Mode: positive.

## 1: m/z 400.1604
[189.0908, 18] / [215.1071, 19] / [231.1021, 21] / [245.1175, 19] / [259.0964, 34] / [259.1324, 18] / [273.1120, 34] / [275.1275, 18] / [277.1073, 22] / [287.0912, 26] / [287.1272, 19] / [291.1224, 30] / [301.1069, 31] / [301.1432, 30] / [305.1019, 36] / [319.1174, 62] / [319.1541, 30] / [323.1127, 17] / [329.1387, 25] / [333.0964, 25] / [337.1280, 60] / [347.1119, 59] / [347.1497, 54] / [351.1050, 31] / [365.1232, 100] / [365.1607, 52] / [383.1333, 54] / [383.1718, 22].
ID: C18H26NO9+; most likely C18H22O9 as [M+NH4]+. No structure assigned. RT 4.4 min.
Peak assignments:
- 383.1333 C18H23O9+ (NH3 lost)
- 365.1232 C18H21O8+ (H2O + NH3 lost)
- 347.1119 C18H19O7+ (2 H2O + NH3 lost)
- 337.1280 C17H21O7+ (CH5NO2 lost)
- 333.0964 C17H17O7+ (CH9NO2 lost)
- 323.1127 C16H19O7+ (C2H7NO2 lost)
- 319.1174 C17H19O6+ (CH7NO3 lost)
- 305.1019 C16H17O6+ (C2H9NO3 lost)
- 301.1069 C17H17O5+ (CH9NO4 lost)
- 291.1224 C16H19O5+
- 287.1272 C17H19O4+
- 287.0912 C16H15O5+
- 277.1073 C15H17O5+
- 275.1275 C16H19O4+
- 273.1120 C16H17O4+
- 259.1324 C16H19O3+
- 259.0964 C15H15O4+
- 245.1175 C15H17O3+
- 231.1021 C14H15O3+
- 215.1071 C14H15O2+
- 189.0908 C12H13O2+

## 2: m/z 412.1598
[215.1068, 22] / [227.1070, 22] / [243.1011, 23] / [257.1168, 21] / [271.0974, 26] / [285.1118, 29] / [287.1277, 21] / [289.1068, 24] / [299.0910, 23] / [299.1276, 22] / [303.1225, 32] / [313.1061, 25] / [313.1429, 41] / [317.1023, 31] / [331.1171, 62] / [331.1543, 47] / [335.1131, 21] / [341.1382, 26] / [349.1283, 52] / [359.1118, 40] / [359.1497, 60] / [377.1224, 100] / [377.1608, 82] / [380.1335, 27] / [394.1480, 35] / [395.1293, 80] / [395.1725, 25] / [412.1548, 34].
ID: The ion is C19H26NO9+. RT 4.4 min.
Peak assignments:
- 394.1480 C19H24NO8+ (H2O lost)
- 380.1335 C18H22NO8+ (CH4O lost)
- 377.1224 C19H21O8+ (H2O + NH3 lost)
- 359.1118 C19H19O7+ (2 H2O + NH3 lost)
- 349.1283 C18H21O7+ (CH5NO2 lost)
- 335.1131 C17H19O7+ (C2H7NO2 lost)
- 331.1171 C18H19O6+ (CH7NO3 lost)
- 317.1023 C17H17O6+ (C2H9NO3 lost)
- 313.1061 C18H17O5+ (CH9NO4 lost)
- 303.1225 C17H19O5+
- 299.1276 C18H19O4+
- 299.0910 C17H15O5+
- 289.1068 C16H17O5+
- 287.1277 C17H19O4+
- 285.1118 C17H17O4+
- 271.0974 C16H15O4+
- 257.1168 C16H17O3+
- 243.1011 C15H15O3+
- 227.1070 C15H15O2+
- 215.1068 C14H15O2+

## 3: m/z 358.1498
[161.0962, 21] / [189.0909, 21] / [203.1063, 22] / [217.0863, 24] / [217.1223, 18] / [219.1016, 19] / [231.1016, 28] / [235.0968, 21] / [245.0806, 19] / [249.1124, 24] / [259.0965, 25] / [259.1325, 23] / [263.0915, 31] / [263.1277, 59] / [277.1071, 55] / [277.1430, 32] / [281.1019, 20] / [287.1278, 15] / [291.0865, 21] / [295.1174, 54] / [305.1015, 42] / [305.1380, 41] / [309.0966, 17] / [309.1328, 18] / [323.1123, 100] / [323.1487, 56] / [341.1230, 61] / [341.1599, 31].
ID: C16H24NO8+; most likely C16H20O8 as [M+NH4]+. No structure assigned. RT 4.4 min.
Peak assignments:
- 341.1230 C16H21O8+ (NH3 lost)
- 323.1123 C16H19O7+ (H2O + NH3 lost)
- 309.0966 C15H17O7+ (CH7NO lost)
- 305.1015 C16H17O6+ (2 H2O + NH3 lost)
- 295.1174 C15H19O6+ (CH5NO2 lost)
- 291.0865 C15H15O6+ (CH9NO2 lost)
- 281.1019 C14H17O6+ (C2H7NO2 lost)
- 277.1071 C15H17O5+ (CH7NO3 lost)
- 263.1277 C15H19O4+ (CH5NO4 lost)
- 263.0915 C14H15O5+ (C2H9NO3 lost)
- 259.0965 C15H15O4+ (CH9NO4 lost)
- 249.1124 C14H17O4+
- 245.0806 C14H13O4+
- 235.0968 C13H15O4+
- 231.1016 C14H15O3+
- 219.1016 C13H15O3+
- 217.1223 C14H17O2+
- 217.0863 C13H13O3+
- 203.1063 C13H15O2+
- 189.0909 C12H13O2+
- 161.0962 C11H13O+

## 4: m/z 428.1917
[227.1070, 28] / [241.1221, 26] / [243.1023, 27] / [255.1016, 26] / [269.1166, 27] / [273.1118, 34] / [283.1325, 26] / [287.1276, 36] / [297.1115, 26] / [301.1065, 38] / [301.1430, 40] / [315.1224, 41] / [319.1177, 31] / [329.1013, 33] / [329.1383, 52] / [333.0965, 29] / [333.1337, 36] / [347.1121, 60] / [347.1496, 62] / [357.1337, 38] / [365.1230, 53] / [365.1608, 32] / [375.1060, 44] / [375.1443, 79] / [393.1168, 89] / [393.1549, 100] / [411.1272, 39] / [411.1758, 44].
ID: C20H30NO9+; most likely C20H26O9 as [M+NH4]+. No structure assigned. RT 4.4 min.
Peak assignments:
- 393.1549 C20H25O8+ (H2O + NH3 lost)
- 375.1443 C20H23O7+ (2 H2O + NH3 lost)
- 365.1608 C19H25O7+ (CH5NO2 lost)
- 365.1230 C18H21O8+ (C2H9NO lost)
- 357.1337 C20H21O6+ (H9NO3 lost)
- 347.1496 C19H23O6+ (CH7NO3 lost)
- 347.1121 C18H19O7+ (C2H11NO2 lost)
- 333.1337 C18H21O6+ (C2H9NO3 lost)
- 333.0965 C17H17O7+ (C3H13NO2 lost)
- 329.1383 C19H21O5+ (CH9NO4 lost)
- 329.1013 C18H17O6+ (C2H13NO3 lost)
- 319.1177 C17H19O6+
- 315.1224 C18H19O5+
- 301.1430 C18H21O4+
- 301.1065 C17H17O5+
- 297.1115 C18H17O4+
- 287.1276 C17H19O4+
- 283.1325 C18H19O3+
- 269.1166 C17H17O3+
- 227.1070 C15H15O2+

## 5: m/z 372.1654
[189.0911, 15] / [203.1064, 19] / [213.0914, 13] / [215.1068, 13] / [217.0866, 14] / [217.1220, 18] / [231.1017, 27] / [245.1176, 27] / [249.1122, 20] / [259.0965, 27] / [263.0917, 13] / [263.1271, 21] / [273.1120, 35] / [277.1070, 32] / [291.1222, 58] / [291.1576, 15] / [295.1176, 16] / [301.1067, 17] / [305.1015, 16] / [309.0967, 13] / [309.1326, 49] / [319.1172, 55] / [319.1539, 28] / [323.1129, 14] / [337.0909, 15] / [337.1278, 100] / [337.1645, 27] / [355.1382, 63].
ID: C17H26NO8+; most likely C17H22O8 as [M+NH4]+. No structure assigned. RT 4.5 min.
Peak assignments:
- 355.1382 C17H23O8+ (NH3 lost)
- 337.1278 C17H21O7+ (H2O + NH3 lost)
- 323.1129 C16H19O7+ (CH7NO lost)
- 319.1172 C17H19O6+ (2 H2O + NH3 lost)
- 309.1326 C16H21O6+ (CH5NO2 lost)
- 309.0967 C15H17O7+ (C2H9NO lost)
- 305.1015 C16H17O6+ (CH9NO2 lost)
- 301.1067 C17H17O5+ (H9NO3 lost)
- 295.1176 C15H19O6+ (C2H7NO2 lost)
- 291.1222 C16H19O5+ (CH7NO3 lost)
- 277.1070 C15H17O5+ (C2H9NO3 lost)
- 273.1120 C16H17O4+ (CH9NO4 lost)
- 263.1271 C15H19O4+
- 263.0917 C14H15O5+
- 259.0965 C15H15O4+
- 249.1122 C14H17O4+
- 245.1176 C15H17O3+
- 231.1017 C14H15O3+
- 217.1220 C14H17O2+
- 215.1068 C14H15O2+
- 213.0914 C14H13O2+
- 203.1064 C13H15O2+
- 189.0911 C12H13O2+

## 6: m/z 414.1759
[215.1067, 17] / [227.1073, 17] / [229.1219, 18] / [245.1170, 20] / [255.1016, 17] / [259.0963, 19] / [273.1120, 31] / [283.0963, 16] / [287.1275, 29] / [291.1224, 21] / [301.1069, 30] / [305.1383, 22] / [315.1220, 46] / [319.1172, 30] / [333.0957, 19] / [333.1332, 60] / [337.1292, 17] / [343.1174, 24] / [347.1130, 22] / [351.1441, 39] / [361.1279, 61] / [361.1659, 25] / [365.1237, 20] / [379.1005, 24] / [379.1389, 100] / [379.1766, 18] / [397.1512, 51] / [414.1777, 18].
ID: C19H28NO9+; most likely C19H24O9 as [M+NH4]+. No structure assigned. RT 4.5 min.
Peak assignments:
- 414.1777 C19H28NO9+ (precursor)
- 397.1512 C19H25O9+ (NH3 lost)
- 379.1389 C19H23O8+ (H2O + NH3 lost)
- 365.1237 C18H21O8+ (CH7NO lost)
- 361.1279 C19H21O7+ (2 H2O + NH3 lost)
- 351.1441 C18H23O7+ (CH5NO2 lost)
- 347.1130 C18H19O7+ (CH9NO2 lost)
- 343.1174 C19H19O6+ (H9NO3 lost)
- 337.1292 C17H21O7+ (C2H7NO2 lost)
- 333.1332 C18H21O6+ (CH7NO3 lost)
- 333.0957 C17H17O7+ (C2H11NO2 lost)
- 319.1172 C17H19O6+ (C2H9NO3 lost)
- 315.1220 C18H19O5+ (CH9NO4 lost)
- 305.1383 C17H21O5+
- 301.1069 C17H17O5+
- 291.1224 C16H19O5+
- 287.1275 C17H19O4+
- 283.0963 C17H15O4+
- 273.1120 C16H17O4+
- 255.1016 C16H15O3+
- 245.1170 C15H17O3+
- 229.1219 C15H17O2+
- 227.1073 C15H15O2+
- 215.1067 C14H15O2+

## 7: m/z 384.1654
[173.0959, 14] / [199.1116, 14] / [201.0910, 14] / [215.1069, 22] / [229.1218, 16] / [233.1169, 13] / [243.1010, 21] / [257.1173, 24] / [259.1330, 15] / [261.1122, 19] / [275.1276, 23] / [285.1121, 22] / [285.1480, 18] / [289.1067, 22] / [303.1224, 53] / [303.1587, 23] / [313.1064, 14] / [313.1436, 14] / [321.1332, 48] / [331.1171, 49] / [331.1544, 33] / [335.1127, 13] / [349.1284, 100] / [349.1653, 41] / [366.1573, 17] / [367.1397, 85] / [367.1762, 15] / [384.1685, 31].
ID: The ion is C18H26NO8+. RT 4.5 min.
Peak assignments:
- 384.1685 C18H26NO8+ (precursor)
- 367.1397 C18H23O8+ (NH3 lost)
- 349.1284 C18H21O7+ (H2O + NH3 lost)
- 335.1127 C17H19O7+ (CH7NO lost)
- 331.1171 C18H19O6+ (2 H2O + NH3 lost)
- 321.1332 C17H21O6+ (CH5NO2 lost)
- 313.1064 C18H17O5+ (H9NO3 lost)
- 303.1224 C17H19O5+ (CH7NO3 lost)
- 289.1067 C16H17O5+ (C2H9NO3 lost)
- 285.1121 C17H17O4+ (CH9NO4 lost)
- 275.1276 C16H19O4+
- 261.1122 C15H17O4+
- 259.1330 C16H19O3+
- 257.1173 C16H17O3+
- 243.1010 C15H15O3+
- 233.1169 C14H17O3+
- 229.1218 C15H17O2+
- 215.1069 C14H15O2+
- 201.0910 C13H13O2+
- 199.1116 C14H15O+
- 173.0959 C12H13O+

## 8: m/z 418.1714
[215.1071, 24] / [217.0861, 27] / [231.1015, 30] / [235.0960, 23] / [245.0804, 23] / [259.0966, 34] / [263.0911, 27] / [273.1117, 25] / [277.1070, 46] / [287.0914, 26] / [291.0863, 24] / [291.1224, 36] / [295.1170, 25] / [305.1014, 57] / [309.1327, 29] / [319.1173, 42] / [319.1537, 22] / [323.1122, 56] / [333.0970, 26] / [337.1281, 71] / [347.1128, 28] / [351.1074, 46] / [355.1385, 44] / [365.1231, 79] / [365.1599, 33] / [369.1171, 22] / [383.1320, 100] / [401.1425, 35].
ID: C18H28NO10+; most likely C18H24O10 as [M+NH4]+. No structure assigned. RT 4.5 min.
Peak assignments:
- 401.1425 C18H25O10+ (NH3 lost)
- 383.1320 C18H23O9+ (H2O + NH3 lost)
- 369.1171 C17H21O9+ (CH7NO lost)
- 365.1231 C18H21O8+ (2 H2O + NH3 lost)
- 355.1385 C17H23O8+ (CH5NO2 lost)
- 351.1074 C17H19O8+ (CH9NO2 lost)
- 347.1128 C18H19O7+ (H9NO3 lost)
- 337.1281 C17H21O7+ (CH7NO3 lost)
- 333.0970 C17H17O7+ (CH11NO3 lost)
- 323.1122 C16H19O7+ (C2H9NO3 lost)
- 319.1173 C17H19O6+ (CH9NO4 lost)
- 309.1327 C16H21O6+
- 305.1014 C16H17O6+
- 295.1170 C15H19O6+
- 291.1224 C16H19O5+
- 291.0863 C15H15O6+
- 287.0914 C16H15O5+
- 277.1070 C15H17O5+
- 273.1117 C16H17O4+
- 259.0966 C15H15O4+
- 235.0960 C13H15O4+
- 217.0861 C13H13O3+
- 215.1071 C14H15O2+

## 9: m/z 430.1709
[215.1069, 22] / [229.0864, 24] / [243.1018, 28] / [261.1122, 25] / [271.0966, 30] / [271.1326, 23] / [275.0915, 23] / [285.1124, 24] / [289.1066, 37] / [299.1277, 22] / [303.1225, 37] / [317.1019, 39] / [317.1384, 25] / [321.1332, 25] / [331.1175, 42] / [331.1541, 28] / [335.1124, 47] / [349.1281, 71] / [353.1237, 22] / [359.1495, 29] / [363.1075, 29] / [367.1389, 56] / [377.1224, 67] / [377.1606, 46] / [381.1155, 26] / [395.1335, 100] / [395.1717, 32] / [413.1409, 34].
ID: C19H28NO10+; most likely C19H24O10 as [M+NH4]+. No structure assigned. RT 4.5 min.
Peak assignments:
- 395.1335 C19H23O9+ (H2O + NH3 lost)
- 377.1224 C19H21O8+ (2 H2O + NH3 lost)
- 367.1389 C18H23O8+ (CH5NO2 lost)
- 363.1075 C18H19O8+ (CH9NO2 lost)
- 353.1237 C17H21O8+ (C2H7NO2 lost)
- 349.1281 C18H21O7+ (CH7NO3 lost)
- 335.1124 C17H19O7+ (C2H9NO3 lost)
- 331.1175 C18H19O6+ (CH9NO4 lost)
- 321.1332 C17H21O6+
- 317.1384 C18H21O5+
- 317.1019 C17H17O6+
- 303.1225 C17H19O5+
- 299.1277 C18H19O4+
- 289.1066 C16H17O5+
- 285.1124 C17H17O4+
- 271.1326 C17H19O3+
- 271.0966 C16H15O4+
- 261.1122 C15H17O4+
- 229.0864 C14H13O3+
- 215.1069 C14H15O2+

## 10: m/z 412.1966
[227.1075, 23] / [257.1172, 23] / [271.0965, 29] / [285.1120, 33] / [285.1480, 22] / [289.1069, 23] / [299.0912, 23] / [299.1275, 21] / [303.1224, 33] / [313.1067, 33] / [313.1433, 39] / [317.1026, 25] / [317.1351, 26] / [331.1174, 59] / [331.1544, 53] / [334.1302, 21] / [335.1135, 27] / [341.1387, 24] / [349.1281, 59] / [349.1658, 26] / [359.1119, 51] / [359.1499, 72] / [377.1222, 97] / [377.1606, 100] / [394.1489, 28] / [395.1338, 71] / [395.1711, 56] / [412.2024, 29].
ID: C20H30NO8+; most likely C20H26O8 as [M+NH4]+. No structure assigned. RT 4.5 min.
Peak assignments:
- 395.1711 C20H27O8+ (NH3 lost)
- 377.1606 C20H25O7+ (H2O + NH3 lost)
- 359.1499 C20H23O6+ (2 H2O + NH3 lost)
- 349.1658 C19H25O6+ (CH5NO2 lost)
- 349.1281 C18H21O7+ (C2H9NO lost)
- 341.1387 C20H21O5+ (H9NO3 lost)
- 335.1135 C17H19O7+ (C3H11NO lost)
- 331.1544 C19H23O5+ (CH7NO3 lost)
- 331.1174 C18H19O6+ (C2H11NO2 lost)
- 317.1026 C17H17O6+ (C3H13NO2 lost)
- 313.1433 C19H21O4+ (CH9NO4 lost)
- 313.1067 C18H17O5+ (C2H13NO3 lost)
- 303.1224 C17H19O5+
- 299.1275 C18H19O4+
- 299.0912 C17H15O5+
- 285.1480 C18H21O3+
- 285.1120 C17H17O4+

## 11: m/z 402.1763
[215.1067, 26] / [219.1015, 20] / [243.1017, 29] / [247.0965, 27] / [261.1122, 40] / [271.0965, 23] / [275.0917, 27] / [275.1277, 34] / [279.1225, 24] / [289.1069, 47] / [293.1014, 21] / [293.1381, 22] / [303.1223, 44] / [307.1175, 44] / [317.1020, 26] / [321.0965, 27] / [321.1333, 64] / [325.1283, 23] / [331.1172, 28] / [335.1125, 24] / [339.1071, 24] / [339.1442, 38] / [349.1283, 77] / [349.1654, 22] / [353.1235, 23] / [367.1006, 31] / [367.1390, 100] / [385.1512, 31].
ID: C18H28NO9+; most likely C18H24O9 as [M+NH4]+. No structure assigned. RT 4.5 min.
Peak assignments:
- 385.1512 C18H25O9+ (NH3 lost)
- 367.1390 C18H23O8+ (H2O + NH3 lost)
- 353.1235 C17H21O8+ (CH7NO lost)
- 349.1283 C18H21O7+ (2 H2O + NH3 lost)
- 339.1442 C17H23O7+ (CH5NO2 lost)
- 339.1071 C16H19O8+ (C2H9NO lost)
- 335.1125 C17H19O7+ (CH9NO2 lost)
- 331.1172 C18H19O6+ (H9NO3 lost)
- 325.1283 C16H21O7+ (C2H7NO2 lost)
- 321.1333 C17H21O6+ (CH7NO3 lost)
- 321.0965 C16H17O7+ (C2H11NO2 lost)
- 317.1020 C17H17O6+ (CH11NO3 lost)
- 307.1175 C16H19O6+ (C2H9NO3 lost)
- 303.1223 C17H19O5+ (CH9NO4 lost)
- 293.1381 C16H21O5+
- 293.1014 C15H17O6+
- 289.1069 C16H17O5+
- 279.1225 C15H19O5+
- 275.1277 C16H19O4+
- 275.0917 C15H15O5+
- 271.0965 C16H15O4+
- 261.1122 C15H17O4+
- 243.1017 C15H15O3+
- 219.1015 C13H15O3+
- 215.1067 C14H15O2+

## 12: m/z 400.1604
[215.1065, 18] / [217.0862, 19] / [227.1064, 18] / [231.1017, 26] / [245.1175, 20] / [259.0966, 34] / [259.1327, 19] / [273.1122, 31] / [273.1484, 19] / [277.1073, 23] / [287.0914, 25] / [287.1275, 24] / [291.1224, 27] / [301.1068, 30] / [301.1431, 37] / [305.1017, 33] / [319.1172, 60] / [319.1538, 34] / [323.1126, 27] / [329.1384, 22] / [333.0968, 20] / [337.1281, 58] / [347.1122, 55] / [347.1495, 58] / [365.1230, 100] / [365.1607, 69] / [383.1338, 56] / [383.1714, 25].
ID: C18H26NO9+; most likely C18H22O9 as [M+NH4]+. No structure assigned. RT 4.5 min.
Peak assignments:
- 383.1338 C18H23O9+ (NH3 lost)
- 365.1230 C18H21O8+ (H2O + NH3 lost)
- 347.1122 C18H19O7+ (2 H2O + NH3 lost)
- 337.1281 C17H21O7+ (CH5NO2 lost)
- 333.0968 C17H17O7+ (CH9NO2 lost)
- 323.1126 C16H19O7+ (C2H7NO2 lost)
- 319.1172 C17H19O6+ (CH7NO3 lost)
- 305.1017 C16H17O6+ (C2H9NO3 lost)
- 301.1068 C17H17O5+ (CH9NO4 lost)
- 291.1224 C16H19O5+
- 287.1275 C17H19O4+
- 287.0914 C16H15O5+
- 277.1073 C15H17O5+
- 273.1484 C17H21O3+
- 273.1122 C16H17O4+
- 259.1327 C16H19O3+
- 259.0966 C15H15O4+
- 245.1175 C15H17O3+
- 231.1017 C14H15O3+
- 227.1064 C15H15O2+
- 217.0862 C13H13O3+
- 215.1065 C14H15O2+

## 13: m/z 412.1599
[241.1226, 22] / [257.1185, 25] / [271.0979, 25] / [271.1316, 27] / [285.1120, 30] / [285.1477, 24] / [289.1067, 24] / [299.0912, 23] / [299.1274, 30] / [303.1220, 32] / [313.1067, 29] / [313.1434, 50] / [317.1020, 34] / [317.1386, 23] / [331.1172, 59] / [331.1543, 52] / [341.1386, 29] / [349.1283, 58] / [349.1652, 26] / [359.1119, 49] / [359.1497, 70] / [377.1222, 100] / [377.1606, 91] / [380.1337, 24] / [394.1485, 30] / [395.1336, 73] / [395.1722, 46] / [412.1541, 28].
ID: The ion is C19H26NO9+. RT 4.5 min.
Peak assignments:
- 395.1336 C19H23O9+ (NH3 lost)
- 394.1485 C19H24NO8+ (H2O lost)
- 380.1337 C18H22NO8+ (CH4O lost)
- 377.1222 C19H21O8+ (H2O + NH3 lost)
- 359.1119 C19H19O7+ (2 H2O + NH3 lost)
- 349.1283 C18H21O7+ (CH5NO2 lost)
- 331.1172 C18H19O6+ (CH7NO3 lost)
- 317.1386 C18H21O5+ (CH5NO4 lost)
- 317.1020 C17H17O6+ (C2H9NO3 lost)
- 313.1067 C18H17O5+ (CH9NO4 lost)
- 303.1220 C17H19O5+
- 299.1274 C18H19O4+
- 299.0912 C17H15O5+
- 289.1067 C16H17O5+
- 285.1477 C18H21O3+
- 285.1120 C17H17O4+
- 257.1185 C16H17O3+
- 241.1226 C16H17O2+

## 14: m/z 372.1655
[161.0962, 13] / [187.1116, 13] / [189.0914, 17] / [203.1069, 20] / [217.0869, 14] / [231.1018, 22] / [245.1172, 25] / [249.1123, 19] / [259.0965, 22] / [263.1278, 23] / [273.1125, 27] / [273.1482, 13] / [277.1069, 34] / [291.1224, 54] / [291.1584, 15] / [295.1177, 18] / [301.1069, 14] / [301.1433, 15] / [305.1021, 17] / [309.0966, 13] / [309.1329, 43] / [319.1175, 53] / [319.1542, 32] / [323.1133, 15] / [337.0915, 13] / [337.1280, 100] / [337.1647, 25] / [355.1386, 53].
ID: C17H26NO8+; most likely C17H22O8 as [M+NH4]+. No structure assigned. RT 4.6 min.
Peak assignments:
- 355.1386 C17H23O8+ (NH3 lost)
- 337.1280 C17H21O7+ (H2O + NH3 lost)
- 323.1133 C16H19O7+ (CH7NO lost)
- 319.1175 C17H19O6+ (2 H2O + NH3 lost)
- 309.1329 C16H21O6+ (CH5NO2 lost)
- 309.0966 C15H17O7+ (C2H9NO lost)
- 305.1021 C16H17O6+ (CH9NO2 lost)
- 301.1069 C17H17O5+ (H9NO3 lost)
- 295.1177 C15H19O6+ (C2H7NO2 lost)
- 291.1224 C16H19O5+ (CH7NO3 lost)
- 277.1069 C15H17O5+ (C2H9NO3 lost)
- 273.1125 C16H17O4+ (CH9NO4 lost)
- 263.1278 C15H19O4+
- 259.0965 C15H15O4+
- 249.1123 C14H17O4+
- 245.1172 C15H17O3+
- 231.1018 C14H15O3+
- 203.1069 C13H15O2+
- 189.0914 C12H13O2+
- 187.1116 C13H15O+
- 161.0962 C11H13O+

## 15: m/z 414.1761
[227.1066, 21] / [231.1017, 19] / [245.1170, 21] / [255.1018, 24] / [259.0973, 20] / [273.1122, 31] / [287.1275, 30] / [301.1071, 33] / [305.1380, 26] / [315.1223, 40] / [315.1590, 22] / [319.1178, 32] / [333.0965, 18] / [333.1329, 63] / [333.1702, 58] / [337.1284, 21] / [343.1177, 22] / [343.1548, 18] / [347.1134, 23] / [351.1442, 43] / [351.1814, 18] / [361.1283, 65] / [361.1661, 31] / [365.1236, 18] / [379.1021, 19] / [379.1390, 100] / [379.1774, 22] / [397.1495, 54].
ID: C19H28NO9+; most likely C19H24O9 as [M+NH4]+. No structure assigned. RT 4.6 min.
Peak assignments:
- 397.1495 C19H25O9+ (NH3 lost)
- 379.1390 C19H23O8+ (H2O + NH3 lost)
- 365.1236 C18H21O8+ (CH7NO lost)
- 361.1283 C19H21O7+ (2 H2O + NH3 lost)
- 351.1442 C18H23O7+ (CH5NO2 lost)
- 347.1134 C18H19O7+ (CH9NO2 lost)
- 343.1177 C19H19O6+ (H9NO3 lost)
- 337.1284 C17H21O7+ (C2H7NO2 lost)
- 333.1329 C18H21O6+ (CH7NO3 lost)
- 333.0965 C17H17O7+ (C2H11NO2 lost)
- 319.1178 C17H19O6+ (C2H9NO3 lost)
- 315.1223 C18H19O5+ (CH9NO4 lost)
- 305.1380 C17H21O5+
- 301.1071 C17H17O5+
- 287.1275 C17H19O4+
- 273.1122 C16H17O4+
- 255.1018 C16H15O3+
- 245.1170 C15H17O3+
- 231.1017 C14H15O3+
- 227.1066 C15H15O2+

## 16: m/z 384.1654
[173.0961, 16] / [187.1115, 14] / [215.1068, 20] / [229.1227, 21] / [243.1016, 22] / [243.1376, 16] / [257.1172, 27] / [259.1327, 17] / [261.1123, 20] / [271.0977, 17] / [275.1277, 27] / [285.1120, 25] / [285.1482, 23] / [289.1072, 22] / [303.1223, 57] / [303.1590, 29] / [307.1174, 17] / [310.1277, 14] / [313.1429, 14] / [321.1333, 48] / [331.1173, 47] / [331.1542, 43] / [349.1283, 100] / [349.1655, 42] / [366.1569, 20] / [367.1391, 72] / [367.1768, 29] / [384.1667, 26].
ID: C18H26NO8+; most likely C18H22O8 as [M+NH4]+. No structure assigned. RT 4.6 min.
Peak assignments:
- 384.1667 C18H26NO8+ (precursor)
- 367.1391 C18H23O8+ (NH3 lost)
- 349.1283 C18H21O7+ (H2O + NH3 lost)
- 331.1173 C18H19O6+ (2 H2O + NH3 lost)
- 321.1333 C17H21O6+ (CH5NO2 lost)
- 310.1277 C15H20NO6+ (C3H6O2 lost)
- 307.1174 C16H19O6+ (C2H7NO2 lost)
- 303.1223 C17H19O5+ (CH7NO3 lost)
- 289.1072 C16H17O5+ (C2H9NO3 lost)
- 285.1120 C17H17O4+ (CH9NO4 lost)
- 275.1277 C16H19O4+
- 271.0977 C16H15O4+
- 261.1123 C15H17O4+
- 259.1327 C16H19O3+
- 257.1172 C16H17O3+
- 243.1376 C16H19O2+
- 243.1016 C15H15O3+
- 229.1227 C15H17O2+
- 215.1068 C14H15O2+
- 187.1115 C13H15O+
- 173.0961 C12H13O+

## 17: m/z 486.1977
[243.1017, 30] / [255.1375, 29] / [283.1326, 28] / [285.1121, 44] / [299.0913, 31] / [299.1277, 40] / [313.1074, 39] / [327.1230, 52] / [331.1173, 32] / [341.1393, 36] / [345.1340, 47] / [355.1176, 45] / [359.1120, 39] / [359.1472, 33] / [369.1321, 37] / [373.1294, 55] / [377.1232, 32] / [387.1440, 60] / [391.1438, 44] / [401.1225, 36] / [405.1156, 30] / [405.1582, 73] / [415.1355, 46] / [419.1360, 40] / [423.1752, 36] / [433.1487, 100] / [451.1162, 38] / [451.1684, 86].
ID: The ion is C22H32NO11+. RT 4.6 min.
Peak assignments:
- 433.1487 C22H25O9+ (2 H2O + NH3 lost)
- 423.1752 C17H29NO11+•
- 401.1225 C21H21O8+ (CH11NO3 lost)
- 387.1440 C21H23O7+ (CH9NO4 lost)
- 377.1232 C19H21O8+
- 373.1294 C20H21O7+
- 369.1321 C21H21O6+
- 359.1120 C19H19O7+
- 355.1176 C20H19O6+
- 345.1340 C19H21O6+
- 341.1393 C20H21O5+
- 327.1230 C19H19O5+
- 255.1375 C17H19O2+
- 243.1017 C15H15O3+

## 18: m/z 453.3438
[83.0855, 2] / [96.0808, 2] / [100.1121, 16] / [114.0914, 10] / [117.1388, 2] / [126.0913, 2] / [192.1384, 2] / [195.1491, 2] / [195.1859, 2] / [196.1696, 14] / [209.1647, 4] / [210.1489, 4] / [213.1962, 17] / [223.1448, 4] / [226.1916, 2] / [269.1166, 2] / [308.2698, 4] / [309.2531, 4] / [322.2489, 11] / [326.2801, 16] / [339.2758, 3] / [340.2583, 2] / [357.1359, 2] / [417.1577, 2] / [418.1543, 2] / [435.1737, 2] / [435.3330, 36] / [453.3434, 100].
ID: The ion is C24H45N4O4+. RT 4.6 min.
Peak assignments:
- 453.3434 C24H45N4O4+ (precursor)
- 435.3330 C24H43N4O3+ (H2O lost)
- 340.2583 C18H34N3O3+
- 339.2758 C18H35N4O2+
- 326.2801 C18H36N3O2+
- 322.2489 C18H32N3O2+
- 309.2531 C18H33N2O2+
- 308.2698 C18H34N3O+
- 226.1916 C12H24N3O+
- 223.1448 C12H19N2O2+
- 213.1962 C12H25N2O+
- 210.1489 C12H20NO2+
- 209.1647 C12H21N2O+
- 196.1696 C12H22NO+
- 195.1859 C12H23N2+
- 195.1491 C11H19N2O+
- 192.1384 C12H18NO+
- 126.0913 C7H12NO+
- 117.1388 C6H17N2+
- 114.0914 C6H12NO+
- 100.1121 C6H14N+
- 96.0808 C6H10N+
- 83.0855 C6H11+

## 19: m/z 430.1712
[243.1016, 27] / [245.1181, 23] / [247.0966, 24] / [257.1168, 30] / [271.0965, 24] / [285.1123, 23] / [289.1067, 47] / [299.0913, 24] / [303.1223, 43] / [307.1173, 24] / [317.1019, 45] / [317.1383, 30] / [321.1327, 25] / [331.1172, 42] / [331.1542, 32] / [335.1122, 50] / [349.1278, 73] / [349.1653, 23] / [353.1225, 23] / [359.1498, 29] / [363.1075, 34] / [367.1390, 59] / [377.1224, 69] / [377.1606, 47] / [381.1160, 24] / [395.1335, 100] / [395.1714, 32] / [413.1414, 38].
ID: C19H28NO10+; most likely C19H24O10 as [M+NH4]+. No structure assigned. RT 4.6 min.
Peak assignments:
- 395.1335 C19H23O9+ (H2O + NH3 lost)
- 377.1224 C19H21O8+ (2 H2O + NH3 lost)
- 367.1390 C18H23O8+ (CH5NO2 lost)
- 363.1075 C18H19O8+ (CH9NO2 lost)
- 353.1225 C17H21O8+ (C2H7NO2 lost)
- 349.1278 C18H21O7+ (CH7NO3 lost)
- 335.1122 C17H19O7+ (C2H9NO3 lost)
- 331.1172 C18H19O6+ (CH9NO4 lost)
- 321.1327 C17H21O6+
- 317.1383 C18H21O5+
- 317.1019 C17H17O6+
- 307.1173 C16H19O6+
- 303.1223 C17H19O5+
- 299.0913 C17H15O5+
- 289.1067 C16H17O5+
- 285.1123 C17H17O4+
- 271.0965 C16H15O4+
- 257.1168 C16H17O3+
- 247.0966 C14H15O4+
- 245.1181 C15H17O3+

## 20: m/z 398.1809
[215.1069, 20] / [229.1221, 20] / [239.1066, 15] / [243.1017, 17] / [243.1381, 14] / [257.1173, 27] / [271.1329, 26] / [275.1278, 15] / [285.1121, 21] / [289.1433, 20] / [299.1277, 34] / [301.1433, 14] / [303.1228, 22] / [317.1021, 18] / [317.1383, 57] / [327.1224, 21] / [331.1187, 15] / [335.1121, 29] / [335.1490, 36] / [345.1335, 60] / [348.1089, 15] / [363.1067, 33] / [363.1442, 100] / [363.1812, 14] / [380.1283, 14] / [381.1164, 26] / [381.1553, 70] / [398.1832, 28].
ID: C19H28NO8+; most likely C19H24O8 as [M+NH4]+. No structure assigned. RT 4.6 min.
Peak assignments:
- 398.1832 C19H28NO8+ (precursor)
- 381.1553 C19H25O8+ (NH3 lost)
- 363.1442 C19H23O7+ (H2O + NH3 lost)
- 345.1335 C19H21O6+ (2 H2O + NH3 lost)
- 335.1490 C18H23O6+ (CH5NO2 lost)
- 335.1121 C17H19O7+ (C2H9NO lost)
- 331.1187 C18H19O6+ (CH9NO2 lost)
- 327.1224 C19H19O5+ (H9NO3 lost)
- 317.1383 C18H21O5+ (CH7NO3 lost)
- 317.1021 C17H17O6+ (C2H11NO2 lost)
- 303.1228 C17H19O5+ (C2H9NO3 lost)
- 301.1433 C18H21O4+ (CH7NO4 lost)
- 299.1277 C18H19O4+ (CH9NO4 lost)
- 289.1433 C17H21O4+
- 285.1121 C17H17O4+
- 275.1278 C16H19O4+
- 271.1329 C17H19O3+
- 257.1173 C16H17O3+
- 243.1381 C16H19O2+
- 239.1066 C16H15O2+
- 229.1221 C15H17O2+
- 215.1069 C14H15O2+

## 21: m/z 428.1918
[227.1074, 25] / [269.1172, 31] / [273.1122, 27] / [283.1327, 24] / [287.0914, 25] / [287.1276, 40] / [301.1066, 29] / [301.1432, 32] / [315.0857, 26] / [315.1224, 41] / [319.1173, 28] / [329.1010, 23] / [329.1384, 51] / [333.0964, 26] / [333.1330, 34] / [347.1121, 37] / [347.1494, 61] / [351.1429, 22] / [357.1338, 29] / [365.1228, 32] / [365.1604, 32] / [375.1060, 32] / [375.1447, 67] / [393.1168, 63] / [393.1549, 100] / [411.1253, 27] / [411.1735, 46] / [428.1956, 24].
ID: C20H30NO9+; most likely C20H26O9 as [M+NH4]+. No structure assigned. RT 4.6 min.
Peak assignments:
- 428.1956 C20H30NO9+ (precursor)
- 393.1549 C20H25O8+ (H2O + NH3 lost)
- 375.1447 C20H23O7+ (2 H2O + NH3 lost)
- 365.1604 C19H25O7+ (CH5NO2 lost)
- 365.1228 C18H21O8+ (C2H9NO lost)
- 357.1338 C20H21O6+ (H9NO3 lost)
- 351.1429 C18H23O7+ (C2H7NO2 lost)
- 347.1494 C19H23O6+ (CH7NO3 lost)
- 347.1121 C18H19O7+ (C2H11NO2 lost)
- 333.1330 C18H21O6+ (C2H9NO3 lost)
- 333.0964 C17H17O7+ (C3H13NO2 lost)
- 329.1384 C19H21O5+ (CH9NO4 lost)
- 329.1010 C18H17O6+ (C2H13NO3 lost)
- 319.1173 C17H19O6+
- 315.1224 C18H19O5+
- 315.0857 C17H15O6+
- 301.1432 C18H21O4+
- 301.1066 C17H17O5+
- 287.1276 C17H19O4+
- 283.1327 C18H19O3+
- 269.1172 C17H17O3+
- 227.1074 C15H15O2+

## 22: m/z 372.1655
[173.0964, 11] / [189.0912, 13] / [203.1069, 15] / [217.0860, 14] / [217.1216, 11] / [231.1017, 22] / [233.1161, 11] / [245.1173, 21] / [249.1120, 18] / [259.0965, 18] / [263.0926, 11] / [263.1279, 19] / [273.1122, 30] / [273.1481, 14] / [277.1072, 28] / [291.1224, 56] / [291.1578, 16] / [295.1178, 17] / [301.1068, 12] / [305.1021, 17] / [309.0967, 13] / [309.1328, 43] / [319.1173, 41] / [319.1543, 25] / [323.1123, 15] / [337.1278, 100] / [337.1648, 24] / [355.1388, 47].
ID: C17H26NO8+; most likely C17H22O8 as [M+NH4]+. No structure assigned. RT 4.7 min.
Peak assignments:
- 355.1388 C17H23O8+ (NH3 lost)
- 337.1278 C17H21O7+ (H2O + NH3 lost)
- 323.1123 C16H19O7+ (CH7NO lost)
- 319.1173 C17H19O6+ (2 H2O + NH3 lost)
- 309.1328 C16H21O6+ (CH5NO2 lost)
- 309.0967 C15H17O7+ (C2H9NO lost)
- 305.1021 C16H17O6+ (CH9NO2 lost)
- 301.1068 C17H17O5+ (H9NO3 lost)
- 295.1178 C15H19O6+ (C2H7NO2 lost)
- 291.1224 C16H19O5+ (CH7NO3 lost)
- 277.1072 C15H17O5+ (C2H9NO3 lost)
- 273.1122 C16H17O4+ (CH9NO4 lost)
- 263.1279 C15H19O4+
- 263.0926 C14H15O5+
- 259.0965 C15H15O4+
- 249.1120 C14H17O4+
- 245.1173 C15H17O3+
- 231.1017 C14H15O3+
- 217.1216 C14H17O2+
- 203.1069 C13H15O2+
- 189.0912 C12H13O2+
- 173.0964 C12H13O+

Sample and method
Source given for the study: environmental samples
Acquired on: Q Exactive
Study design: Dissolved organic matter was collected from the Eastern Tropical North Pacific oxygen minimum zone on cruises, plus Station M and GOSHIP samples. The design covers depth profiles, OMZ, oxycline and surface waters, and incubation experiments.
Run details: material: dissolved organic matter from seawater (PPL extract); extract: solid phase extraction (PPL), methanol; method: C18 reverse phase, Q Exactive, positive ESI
Project: Lab ETNP 2017 and 2018
Tags: DOM, marine metabolomes
MassIVE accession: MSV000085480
